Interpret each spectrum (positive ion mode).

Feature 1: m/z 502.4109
>20%:
243.196 [C14H27O3+]	299.258 [C18H35O3+]	95.086 [C7H11+]	175.097 [C8H15O4+]	83.086 [C6H11+]	111.117 [C8H15+]	97.101 [C7H13+]	81.070 [C6H9+]
5-20%:
109.101 [C8H13+]	263.237 [C18H31O+]
Annotation: Ion formula C28H56NO6+; adduct and structure open. Estimated probability 0.98. RT = 727 s

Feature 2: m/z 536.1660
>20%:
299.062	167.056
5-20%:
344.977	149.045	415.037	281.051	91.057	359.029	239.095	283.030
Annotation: Unknown. RT = 728 s

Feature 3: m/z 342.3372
>20%:
342.337 [C21H44NO2+ precursor]	118.086 [C5H12NO2+]
<5%:
87.044 [C4H7O2+]
Annotation: Ion formula C21H44NO2+; adduct and structure open. Estimated probability 0.99. RT = 732 s

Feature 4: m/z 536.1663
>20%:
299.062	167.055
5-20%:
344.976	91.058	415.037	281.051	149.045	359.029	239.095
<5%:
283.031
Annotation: No annotation. RT = 734 s

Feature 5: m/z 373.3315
>20%:
241.216 [C15H29O2+]
5-20%:
95.086 [C7H11+]	109.101 [C8H13+]	85.101 [C6H13+]	103.039 [C4H7O3+]	115.112 [C7H15O+]
<5%:
83.086 [C6H11+]	183.174 [C12H23O+]
Annotation: C22H45O4+; most likely C22H44O4 as [M+H]+. No structure assigned. Estimated probability 0.88. RT = 737 s

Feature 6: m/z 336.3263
>20%:
95.086 [C7H11+]	81.070 [C6H9+]	109.101 [C8H13+]	319.300 [C22H39O+]	83.086 [C6H11+]	97.101 [C7H13+]	301.289 [C22H37+]	123.117 [C9H15+]	121.101 [C9H13+]	336.326 [C22H42NO+ precursor]
Annotation: C22H42NO+; most likely C22H41NO as [M+H]+. No structure assigned. Estimated probability 0.95. RT = 738 s

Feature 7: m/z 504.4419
>20%:
166.123 [C10H16NO+]	149.096 [C10H13O+]	148.112 [C10H14N+]	167.107 [C10H15O2+]
5-20%:
131.086 [C10H11+]	107.085 [C8H11+]	175.133 [C9H19O3+]	108.081 [C7H10N+]	338.342 [C22H44NO+]	81.070 [C6H9+]
Annotation: Ion formula C32H58NO3+; adduct and structure open. Estimated probability 0.98. RT = 743 s

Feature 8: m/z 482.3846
>20%:
387.326 [C26H43O2+]	433.331 [C27H45O4+]	415.321 [C27H43O3+]	157.086 [C8H13O3+]	383.294 [C26H39O2+]	405.336 [C26H45O3+]	397.312	299.273	313.289
5-20%:
355.298
Annotation: C28H52NO5+; most likely C28H48O5 as [M+NH4]+. No structure assigned. Estimated probability 0.97. RT = 744 s

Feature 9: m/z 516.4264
>20%:
299.258 [C18H35O3+]	263.237 [C18H31O+]	245.227 [C18H29+]	281.248 [C18H33O2+]	109.101 [C8H13+]	95.086 [C7H11+]	97.101 [C7H13+]	81.070 [C6H9+]	83.086 [C6H11+]	111.117 [C8H15+]
Annotation: C29H58NO6+; most likely C29H54O6 as [M+NH4]+. No structure assigned. Estimated probability 0.97. RT = 749 s

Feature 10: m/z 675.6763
>20%:
338.342 [C22H44NO+]	321.315 [C22H41O+]	97.101 [C7H13+]
5-20%:
83.086 [C6H11+]	303.305 [C22H39+]	95.086 [C7H11+]	81.070 [C6H9+]	135.117 [C10H15+]	111.117 [C8H15+]	109.101 [C8H13+]
Annotation: Ion formula C44H87N2O2+; adduct and structure open. Estimated probability 0.99. RT = 752 s

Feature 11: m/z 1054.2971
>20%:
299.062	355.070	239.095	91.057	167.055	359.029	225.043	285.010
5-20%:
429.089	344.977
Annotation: Unknown. RT = 753 s

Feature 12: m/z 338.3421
>20%:
338.342 [C22H44NO+ precursor]	83.086 [C6H11+]	97.101 [C7H13+]	321.315 [C22H41O+]	95.086 [C7H11+]	303.305 [C22H39+]	81.070 [C6H9+]	135.117 [C10H15+]	111.117 [C8H15+]	109.101 [C8H13+]
Annotation: Ion formula C22H44NO+; adduct and structure open. May be an in-source fragment. Estimated probability 1.00. RT = 755 s

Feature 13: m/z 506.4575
>20%:
123.117 [C9H15+]	107.086 [C8H11+]	151.112 [C10H15O+]	338.341 [C22H44NO+]	168.138 [C10H18NO+]	133.101 [C10H13+]	93.070 [C7H9+]	488.446 [C32H58NO2+]
5-20%:
169.123 [C10H17O2+]	109.101 [C8H13+]
Annotation: Ion formula C32H60NO3+; adduct and structure open. Estimated probability 0.96. RT = 757 s

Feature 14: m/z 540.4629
>20%:
228.196 [C13H26NO2+]	175.148 [C13H19+]	95.086 [C7H11+]	193.159 [C13H21O+]	109.101 [C8H13+]
5-20%:
211.169 [C13H23O2+]	81.070 [C6H9+]	83.086 [C6H11+]	97.101 [C7H13+]	133.101 [C10H13+]
Annotation: Best ion formula, uncertain: C32H62NO5+. Estimated probability 0.76. RT = 763 s

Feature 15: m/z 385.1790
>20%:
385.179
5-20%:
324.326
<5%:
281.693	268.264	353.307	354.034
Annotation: Unknown. RT = 763 s

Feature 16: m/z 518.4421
>20%:
189.149 [C10H21O3+]	115.112 [C7H15O+]	115.076 [C6H11O2+]
5-20%:
263.237 [C18H31O+]	299.258 [C18H35O3+]	97.101 [C7H13+]	95.086 [C7H11+]	81.070 [C6H9+]	245.226 [C18H29+]	313.274 [C19H37O3+]
Annotation: C29H60NO6+; most likely C29H56O6 as [M+NH4]+. No structure assigned. Estimated probability 0.97. RT = 767 s

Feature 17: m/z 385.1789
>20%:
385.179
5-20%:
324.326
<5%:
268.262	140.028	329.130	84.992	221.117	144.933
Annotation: No annotation. RT = 769 s

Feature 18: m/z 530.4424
>20%:
299.259 [C18H35O3+]	263.237 [C18H31O+]	245.226 [C18H29+]	281.248 [C18H33O2+]	97.101 [C7H13+]	81.070 [C6H9+]	95.086 [C7H11+]	83.086 [C6H11+]	109.101 [C8H13+]	313.274 [C19H37O3+]
Annotation: C30H60NO6+; most likely C30H56O6 as [M+NH4]+. No structure assigned. Estimated probability 0.91. RT = 769 s

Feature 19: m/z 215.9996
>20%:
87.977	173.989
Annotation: No annotation. RT = 781 s

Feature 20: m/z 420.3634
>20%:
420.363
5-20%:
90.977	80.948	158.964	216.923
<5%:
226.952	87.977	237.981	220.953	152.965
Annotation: No annotation. RT = 785 s

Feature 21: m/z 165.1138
>20%:
148.087 [C8H10N3+]	107.060 [C6H7N2+]	165.114 [C8H13N4+ precursor]	124.087 [C6H10N3+]	83.061 [C4H7N2+]
Annotation: Ion formula C8H13N4+; adduct and structure open. Estimated probability 1.00. RT = 788 s

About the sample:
Source given for the study: environmental samples
MS platform: Q Exactive
Preparation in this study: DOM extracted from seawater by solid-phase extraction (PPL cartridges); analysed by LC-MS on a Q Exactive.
Extract: solid-phase extraction (PPL)
Setting: coral reef
Method: Q Exactive LC-MS
Material: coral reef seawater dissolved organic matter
Project: DOM - Curacao Coral Reef
Keywords: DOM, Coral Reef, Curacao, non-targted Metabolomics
